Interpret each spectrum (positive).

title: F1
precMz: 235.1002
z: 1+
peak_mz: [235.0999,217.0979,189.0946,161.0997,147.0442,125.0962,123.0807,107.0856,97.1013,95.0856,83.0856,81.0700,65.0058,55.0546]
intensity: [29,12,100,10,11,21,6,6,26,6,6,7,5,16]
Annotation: Likely formula C10H18O4S ([M+H]+, ion C10H19O4S+). Retention time: 335 s. CE 30.
Fragment ions: 235.0999: precursor; 189.0946: C9H17O2S+ loss of CH2O2; 161.0997: C8H17OS+ loss of C2H2O3; 125.0962: C8H13O+ loss of C2H6O3S; 123.0807: C8H11O+ loss of C2H8O3S; 107.0856: C8H11+ loss of C2H8O4S; 97.1013: C7H13+ loss of C3H6O4S; 95.0856: C7H11+ loss of C3H8O4S; 83.0856: C6H11+ loss of C4H8O4S; 81.0700: C6H9+ loss of C4H10O4S; 65.0058: CH5OS+ loss of C9H14O3; 55.0546: C4H7+ loss of C6H12O4S

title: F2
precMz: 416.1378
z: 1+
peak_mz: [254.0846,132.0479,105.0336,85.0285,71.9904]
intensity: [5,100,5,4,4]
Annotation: Ion formula C18H26NO8S+; adduct and structure open. Retention time: 320 s. CE 30.
Fragment ions: 254.0846: C12H16NO3S+ loss of C6H10O5; 132.0479: C5H10NOS+; 105.0336: C7H5O+; 85.0285: C4H5O2+; 71.9904: C2H2NS+

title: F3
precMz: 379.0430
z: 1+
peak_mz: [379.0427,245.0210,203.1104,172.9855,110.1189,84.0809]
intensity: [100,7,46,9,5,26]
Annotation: No confident match or formula. Retention time: 342 s. CE 30.

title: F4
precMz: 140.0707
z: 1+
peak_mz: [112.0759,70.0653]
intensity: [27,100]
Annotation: Ion formula C7H10NO2+; adduct and structure open. May be an in-source fragment. Retention time: 306 s. CE 30.
Fragment ions: 112.0759: C6H10NO+ loss of CO; 70.0653: C4H8N+ loss of C3H2O2

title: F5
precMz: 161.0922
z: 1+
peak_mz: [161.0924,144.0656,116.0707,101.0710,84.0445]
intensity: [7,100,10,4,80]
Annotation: Ion formula C6H13N2O3+; adduct and structure open. Class: Carboxylic acids and derivatives. Retention time: 350 s. CE 30.
Fragment ions: 161.0924: precursor; 144.0656: C6H10NO3+ loss of NH3; 116.0707: C5H10NO2+ loss of CH3NO; 101.0710: C4H9N2O+ loss of C2H4O2; 84.0445: C4H6NO+ loss of C2H7NO2

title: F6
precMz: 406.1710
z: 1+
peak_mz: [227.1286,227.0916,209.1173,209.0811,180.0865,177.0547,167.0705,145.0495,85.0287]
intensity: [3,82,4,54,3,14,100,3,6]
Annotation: Likely formula C17H24O10 ([M+NH4]+, ion C17H28NO10+). Retention time: 333 s. CE 30.
Fragment ions: 227.0916: C11H15O5+ loss of C6H13NO5; 209.0811: C11H13O4+ loss of C6H15NO6; 177.0547: C10H9O3+; 167.0705: C9H11O3+; 85.0287: C4H5O2+
Chance of each structure for C17H24O10 [M+NH4]+: COc1cc(CCC(=O)O)cc(OC)c1OC1OC(CO)C(O)C(O)C1O (in silico), p=0.16; COc1cc(CCC(=O)OC2OC(CO)C(O)C(O)C2O)cc(OC)c1O (in silico), p=0.03; other, p=0.81

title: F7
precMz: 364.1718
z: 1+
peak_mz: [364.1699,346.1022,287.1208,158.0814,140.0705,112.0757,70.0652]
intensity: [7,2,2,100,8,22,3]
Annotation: Level 4: C14H25N3O8 | [M+H]+. Retention time: 308 s. CE 30.
Fragment ions: 364.1699: precursor; 158.0814: C7H12NO3+; 140.0705: C7H10NO2+; 112.0757: C6H10NO+

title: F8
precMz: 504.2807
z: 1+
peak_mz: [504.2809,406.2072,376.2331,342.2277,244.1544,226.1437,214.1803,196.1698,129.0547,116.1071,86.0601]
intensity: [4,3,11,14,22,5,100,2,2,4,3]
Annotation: Tentative composition C24H42NO10+. Retention time: 289 s. CE 30.
Fragment ions: 504.2809: precursor; 376.2331: C18H34NO7+ loss of C6H8O3; 342.2277: C18H32NO5+ loss of C6H10O5; 244.1544: C12H22NO4+; 226.1437: C12H20NO3+; 214.1803: C12H24NO2+

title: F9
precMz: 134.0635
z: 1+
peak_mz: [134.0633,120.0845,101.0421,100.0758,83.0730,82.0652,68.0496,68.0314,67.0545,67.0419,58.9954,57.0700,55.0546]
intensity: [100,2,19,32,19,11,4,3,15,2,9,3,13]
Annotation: Ion formula C5H12NOS+; adduct and structure open. Retention time: 353 s. CE 30.
Fragment ions: 134.0633: precursor; 100.0758: C5H10NO+ loss of H2S; 82.0652: C5H8N+ loss of H4OS; 68.0496: C4H6N+ loss of CH6OS; 67.0545: C5H7+ loss of H5NOS; 58.9954: C2H3S+ loss of C3H9NO; 57.0700: C4H9+ loss of CH3NOS; 55.0546: C4H7+ loss of CH5NOS

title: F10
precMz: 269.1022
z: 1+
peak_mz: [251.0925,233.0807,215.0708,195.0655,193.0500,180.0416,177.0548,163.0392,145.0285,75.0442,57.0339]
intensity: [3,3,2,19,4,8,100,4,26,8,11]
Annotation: Ion formula C13H17O6+; adduct and structure open. Retention time: 315 s. CE 30.
Fragment ions: 195.0655: C10H11O4+ loss of C3H6O2; 177.0548: C10H9O3+ loss of C3H8O3; 145.0285: C9H5O2+ loss of C4H12O4; 75.0442: C3H7O2+ loss of C10H10O4; 57.0339: C3H5O+

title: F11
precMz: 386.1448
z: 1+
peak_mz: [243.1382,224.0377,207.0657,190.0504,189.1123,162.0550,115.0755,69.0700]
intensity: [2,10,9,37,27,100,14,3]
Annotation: Tentative composition C17H24NO9+. Retention time: 350 s. CE 30.
Fragment ions: 207.0657: C11H11O4+ loss of C6H13NO5; 190.0504: C10H8NO3+ loss of C7H16O6; 189.1123: C9H17O4+ loss of C8H7NO5; 162.0550: C9H8NO2+; 115.0755: C6H11O2+

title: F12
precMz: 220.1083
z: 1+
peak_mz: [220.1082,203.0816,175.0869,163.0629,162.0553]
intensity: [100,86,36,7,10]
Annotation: Ion formula C11H14N3O2+; adduct and structure open. Retention time: 326 s. CE 30.
Fragment ions: 220.1082: precursor; 203.0816: C11H11N2O2+ loss of NH3; 175.0869: C10H11N2O+ loss of CH3NO; 162.0553: C9H8NO2+ loss of C2H6N2

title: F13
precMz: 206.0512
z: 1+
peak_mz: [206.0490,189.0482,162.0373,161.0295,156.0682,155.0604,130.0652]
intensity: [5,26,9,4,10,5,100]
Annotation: Unknown. Retention time: 311 s. CE 30.

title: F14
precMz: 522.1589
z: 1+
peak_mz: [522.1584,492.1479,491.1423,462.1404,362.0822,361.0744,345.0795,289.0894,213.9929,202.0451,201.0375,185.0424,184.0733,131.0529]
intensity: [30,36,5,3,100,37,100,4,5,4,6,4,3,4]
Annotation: Likely formula C22H29NO12 ([M+Na]+, ion C22H29NNaO12+). Retention time: 351 s. CE 30.
Fragment ions: 522.1584: precursor; 492.1479: C21H27NNaO11+ loss of CH2O; 361.0744: C12H18NaO11+ loss of C10H11NO; 345.0795: C12H18NaO10+ loss of C10H11NO2; 201.0375: C6H10NaO6+; 185.0424: C6H10NaO5+
Chance of each structure for C22H29NO12 [M+Na]+: COn1cc(CC2(O)C(=O)OC(C(CO)OC3OC(CO)C(O)C(O)C3O)C2O)c2ccccc21, p=0.44; COn1cc(CC2(O)C(=O)OC(C(O)COC3OC(CO)C(O)C(O)C3O)C2O)c2ccccc21 (in silico), p=0.04; other, p=0.52

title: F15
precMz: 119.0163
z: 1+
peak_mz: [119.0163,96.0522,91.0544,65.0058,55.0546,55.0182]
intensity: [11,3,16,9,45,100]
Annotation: Ion formula C4H7O2S+; adduct and structure open. Retention time: 347 s. CE 30.
Fragment ions: 119.0163: precursor; 65.0058: CH5OS+ loss of C3H2O; 55.0546: C4H7+ loss of O2S; 55.0182: C3H3O+ loss of CH4OS
Chance of each structure: 3-methylsulfinylpropanoic acid, C[S+]([O-])CCC(=O)O as [M+H-H2O]+, p=0.22; methylsulfanyl prop-2-enoate, C=CC(=O)OSC as [M+H]+, p=0.06; other, p=0.72

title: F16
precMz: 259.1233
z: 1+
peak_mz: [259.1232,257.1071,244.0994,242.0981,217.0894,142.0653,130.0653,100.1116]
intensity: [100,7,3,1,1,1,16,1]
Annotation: Ion formula C18H15N2+; adduct and structure open. Retention time: 299 s. CE 30.
Fragment ions: 259.1232: precursor; 244.0994: C17H12N2+•; 142.0653: C10H8N+ loss of C8H7N; 130.0653: C9H8N+ loss of C9H7N

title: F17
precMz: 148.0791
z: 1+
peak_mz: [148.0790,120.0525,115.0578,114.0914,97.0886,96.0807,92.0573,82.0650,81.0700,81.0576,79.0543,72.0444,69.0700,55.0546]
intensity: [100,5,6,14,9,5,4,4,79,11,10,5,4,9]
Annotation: Likely formula C6H13NOS ([M+H]+, ion C6H14NOS+). Retention time: 332 s. CE 30.
Fragment ions: 148.0790: precursor; 114.0914: C6H12NO+ loss of H2S; 96.0807: C6H10N+ loss of H4OS; 82.0650: C5H8N+ loss of CH6OS; 81.0700: C6H9+ loss of H5NOS; 79.0543: C6H7+ loss of H7NOS; 72.0444: C3H6NO+ loss of C3H8S; 69.0700: C5H9+ loss of CH5NOS; 55.0546: C4H7+ loss of C2H7NOS

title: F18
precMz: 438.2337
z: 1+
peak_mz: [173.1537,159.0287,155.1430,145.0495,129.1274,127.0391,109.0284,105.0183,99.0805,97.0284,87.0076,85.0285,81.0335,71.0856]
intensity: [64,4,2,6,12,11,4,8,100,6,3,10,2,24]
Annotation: Likely formula C19H32O10 ([M+NH4]+, ion C19H36NO10+). Retention time: 306 s. CE 30.
Fragment ions: 173.1537: C10H21O2+; 145.0495: C6H9O4+; 129.1274: C8H17O+; 127.0391: C6H7O3+; 105.0183: C3H5O4+; 99.0805: C6H11O+; 97.0284: C5H5O2+; 85.0285: C4H5O2+; 71.0856: C5H11+

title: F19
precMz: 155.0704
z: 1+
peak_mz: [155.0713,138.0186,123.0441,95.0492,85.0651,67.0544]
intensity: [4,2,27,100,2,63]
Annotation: Ion formula C8H11O3+; adduct and structure open. Retention time: 291 s. CE 30.
Fragment ions: 155.0713: precursor; 123.0441: C7H7O2+ loss of CH4O; 95.0492: C6H7O+ loss of C2H4O2; 67.0544: C5H7+ loss of C3H4O3

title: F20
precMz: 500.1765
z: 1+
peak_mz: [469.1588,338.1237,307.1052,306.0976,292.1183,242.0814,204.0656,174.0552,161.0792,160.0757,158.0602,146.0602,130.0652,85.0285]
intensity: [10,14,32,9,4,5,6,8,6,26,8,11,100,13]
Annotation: Ion formula C22H30NO12+; adduct and structure open. Retention time: 351 s. CE 30.
Fragment ions: 469.1588: C21H27NO11+•; 338.1237: C16H20NO7+ loss of C6H10O5; 307.1052: C15H17NO6+•; 306.0976: C15H16NO6+ loss of C7H14O6; 292.1183: C15H18NO5+; 242.0814: C14H12NO3+; 204.0656: C11H10NO3+; 174.0552: C10H8NO2+; 160.0757: C10H10NO+; 158.0602: C10H8NO+; 146.0602: C9H8NO+; 130.0652: C9H8N+; 85.0285: C4H5O2+

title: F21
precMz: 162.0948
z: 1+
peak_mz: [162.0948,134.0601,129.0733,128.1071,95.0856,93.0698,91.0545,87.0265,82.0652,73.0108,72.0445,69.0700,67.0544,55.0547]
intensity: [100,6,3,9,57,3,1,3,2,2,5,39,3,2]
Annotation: Ion formula C7H16NOS+; adduct and structure open. Retention time: 319 s. CE 30.
Fragment ions: 162.0948: precursor; 128.1071: C7H14NO+ loss of H2S; 95.0856: C7H11+ loss of H5NOS; 93.0698: C7H9+ loss of H7NOS; 87.0265: C4H7S+ loss of C3H9NO; 72.0445: C3H6NO+ loss of C4H10S; 69.0700: C5H9+ loss of C2H7NOS; 67.0544: C5H7+ loss of C2H9NOS

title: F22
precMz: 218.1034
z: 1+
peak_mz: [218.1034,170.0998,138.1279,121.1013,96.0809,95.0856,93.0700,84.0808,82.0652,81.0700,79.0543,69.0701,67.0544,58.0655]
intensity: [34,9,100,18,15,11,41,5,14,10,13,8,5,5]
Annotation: Likely formula C10H19NS2 ([M+H]+, ion C10H20NS2+). Retention time: 301 s. CE 30.
Fragment ions: 218.1034: precursor; 170.0998: C9H16NS+ loss of CH4S; 138.1279: C9H16N+ loss of CH4S2; 121.1013: C9H13+ loss of CH7NS2; 96.0809: C6H10N+ loss of C4H10S2; 95.0856: C7H11+ loss of C3H9NS2; 93.0700: C7H9+ loss of C3H11NS2; 84.0808: C5H10N+ loss of C5H10S2; 82.0652: C5H8N+ loss of C5H12S2; 81.0700: C6H9+ loss of C4H11NS2; 79.0543: C6H7+ loss of C4H13NS2; 69.0701: C5H9+ loss of C5H11NS2; 67.0544: C5H7+ loss of C5H13NS2; 58.0655: C3H8N+ loss of C7H12S2

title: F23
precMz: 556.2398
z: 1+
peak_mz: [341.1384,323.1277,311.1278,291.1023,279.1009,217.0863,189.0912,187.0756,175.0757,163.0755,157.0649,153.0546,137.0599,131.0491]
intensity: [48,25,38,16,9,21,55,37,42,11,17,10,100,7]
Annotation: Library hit: COc1cc(C(O)C2COC(c3ccc(OC4OC(CO)C(O)C(O)C4O)c(OC)c3)C2CO)ccc1O; C26H34O12; [M+NH4]+. Stereochemistry is not determined. Retention time: 338 s. CE 30.
Fragment ions: 291.1023: C19H15O3+; 279.1009: C18H15O3+; 217.0863: C13H13O3+; 189.0912: C12H13O2+; 187.0756: C12H11O2+; 175.0757: C11H11O2+; 163.0755: C10H11O2+; 157.0649: C11H9O+; 153.0546: C8H9O3+; 137.0599: C8H9O2+

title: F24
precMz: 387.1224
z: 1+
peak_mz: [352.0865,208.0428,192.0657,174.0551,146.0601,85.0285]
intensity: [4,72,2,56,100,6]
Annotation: Ion formula C16H23N2O7S+; adduct and structure open. Retention time: 290 s. CE 30.
Fragment ions: 208.0428: C10H10NO2S+ loss of C6H13NO5; 174.0551: C10H8NO2+; 146.0601: C9H8NO+; 85.0285: C4H5O2+

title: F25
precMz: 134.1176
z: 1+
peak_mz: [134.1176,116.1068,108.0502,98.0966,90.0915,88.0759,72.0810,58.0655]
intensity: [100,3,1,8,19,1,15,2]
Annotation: Ion formula C6H16NO2+; adduct and structure open. Class: Organonitrogen compounds. Retention time: 339 s. CE 30.
Fragment ions: 134.1176: precursor; 116.1068: C6H14NO+ loss of H2O; 98.0966: C6H12N+ loss of 2 H2O; 90.0915: C4H12NO+ loss of C2H4O; 88.0759: C4H10NO+ loss of C2H6O; 72.0810: C4H10N+ loss of C2H6O2; 58.0655: C3H8N+ loss of C3H8O2
Chance of each structure: bis(2-hydroxyethyl)-dimethylazanium, C[N+](C)(CCO)CCO as [M]+, p=0.46; Ethyl diethanolamine, CCN(CCO)CCO as [M+H]+, p=0.03; other, p=0.51

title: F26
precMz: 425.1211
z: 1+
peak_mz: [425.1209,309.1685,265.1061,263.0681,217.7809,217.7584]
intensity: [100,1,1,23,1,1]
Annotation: Likely formula C18H26O9 ([M+K]+, ion C18H26KO9+). This ion alone may not settle the call. Retention time: 293 s. CE 30.
Fragment ions: 425.1209: precursor; 263.0681: C12H16KO4+ loss of C6H10O5

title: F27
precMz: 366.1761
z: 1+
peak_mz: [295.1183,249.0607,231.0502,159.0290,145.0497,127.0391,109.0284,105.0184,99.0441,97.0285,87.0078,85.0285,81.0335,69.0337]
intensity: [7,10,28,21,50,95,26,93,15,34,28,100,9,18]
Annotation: Likely formula C15H24O9 ([M+NH4]+, ion C15H28NO9+). Retention time: 347 s. CE 30.
Fragment ions: 295.1183: C15H19O6+ loss of H9NO3; 249.0607: C9H13O8+ loss of C6H15NO; 159.0290: C6H7O5+; 145.0497: C6H9O4+; 127.0391: C6H7O3+; 109.0284: C6H5O2+; 105.0184: C3H5O4+; 99.0441: C5H7O2+; 97.0285: C5H5O2+; 87.0078: C3H3O3+; 85.0285: C4H5O2+; 81.0335: C5H5O+; 69.0337: C4H5O+
Chance of each structure for C15H24O9 [M+NH4]+: CCC=CCCOC1OC(COC(=O)CC(=O)O)C(O)C(O)C1O, p=0.43; other, p=0.57

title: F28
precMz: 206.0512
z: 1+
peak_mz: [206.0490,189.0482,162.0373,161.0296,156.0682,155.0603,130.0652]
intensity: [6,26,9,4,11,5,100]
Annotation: Unknown. Retention time: 314 s. CE 30.

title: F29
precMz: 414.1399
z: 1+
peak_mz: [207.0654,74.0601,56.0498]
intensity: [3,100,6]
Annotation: Tentative composition C18H24NO10+. Retention time: 343 s. CE 30.
Fragment ions: 74.0601: C3H8NO+; 56.0498: C3H6N+

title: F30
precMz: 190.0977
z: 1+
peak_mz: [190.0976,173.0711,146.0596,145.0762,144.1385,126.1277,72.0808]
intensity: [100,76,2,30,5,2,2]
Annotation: Likely formula C10H11N3O ([M+H]+, ion C10H12N3O+). Retention time: 339 s. CE 30.
Fragment ions: 190.0976: precursor; 173.0711: C10H9N2O+ loss of NH3; 145.0762: C9H9N2+ loss of CH3NO

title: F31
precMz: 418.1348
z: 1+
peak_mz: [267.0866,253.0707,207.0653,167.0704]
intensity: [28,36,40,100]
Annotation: Likely formula C17H20O11 ([M+NH4]+, ion C17H24NO11+). Retention time: 291 s. CE 30.
Fragment ions: 267.0866: C13H15O6+ loss of C4H9NO5; 253.0707: C12H13O6+ loss of C5H11NO5; 207.0653: C11H11O4+; 167.0704: C9H11O3+

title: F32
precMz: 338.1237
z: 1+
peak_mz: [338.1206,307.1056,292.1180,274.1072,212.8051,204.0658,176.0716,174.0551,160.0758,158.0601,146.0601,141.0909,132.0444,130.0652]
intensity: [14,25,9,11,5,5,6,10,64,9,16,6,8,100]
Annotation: Ion formula C16H20NO7+; adduct and structure open. Class: Indoles and derivatives. Retention time: 351 s. CE 30.
Fragment ions: 338.1206: precursor; 307.1056: C15H17NO6+•; 292.1180: C15H18NO5+ loss of CH2O2; 274.1072: C15H16NO4+ loss of CH2O2 + H2O; 204.0658: C11H10NO3+ loss of C5H10O4; 176.0716: C10H10NO2+ loss of C6H10O5; 174.0551: C10H8NO2+ loss of C6H12O5; 160.0758: C10H10NO+ loss of C6H10O6; 158.0601: C10H8NO+ loss of C6H12O6; 146.0601: C9H8NO+ loss of C7H12O6; 141.0909: C8H13O2+ loss of C8H7NO5; 132.0444: C8H6NO+; 130.0652: C9H8N+

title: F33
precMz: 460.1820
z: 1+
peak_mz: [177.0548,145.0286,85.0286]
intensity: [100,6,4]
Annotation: Likely formula C20H26O11 ([M+NH4]+, ion C20H30NO11+). Retention time: 296 s. CE 30.
Fragment ions: 177.0548: C10H9O3+; 145.0286: C9H5O2+

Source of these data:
Source: Arabidopsis thaliana
Mass spectrometer: Thermo Q Exactive HF hybrid Orbitrap
Method: HILIC amide, positive mode
Material: plant tissue
Title: Arabidopsis Nit1 knockout metabolomics
